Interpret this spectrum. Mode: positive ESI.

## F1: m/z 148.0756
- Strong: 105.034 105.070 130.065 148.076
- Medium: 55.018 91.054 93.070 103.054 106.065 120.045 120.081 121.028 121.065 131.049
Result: Ion formula C9H10NO+; adduct and structure open. Retention 40 s.
Peak assignments: 55.018 = C3H3O+ | 91.054 = C7H7+ | 93.070 = C7H9+ | 103.054 = C8H7+ | 105.034 = C7H5O+ | 105.070 = C8H9+ | 106.065 = C7H8N+ | 120.045 = C7H6NO+ | 120.081 = C8H10N+ | 121.065 = C8H9O+ | 130.065 = C9H8N+ | 131.049 = C9H7O+ | 148.076 = precursor

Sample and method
Sample origin: Alternaria
Acquired on: Q Exactive
Sample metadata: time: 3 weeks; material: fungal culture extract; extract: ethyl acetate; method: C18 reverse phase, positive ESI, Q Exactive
Study: Chemical and Genetic Fungal Diversity
Keywords: LCMS, ALTERNARIA
Accession: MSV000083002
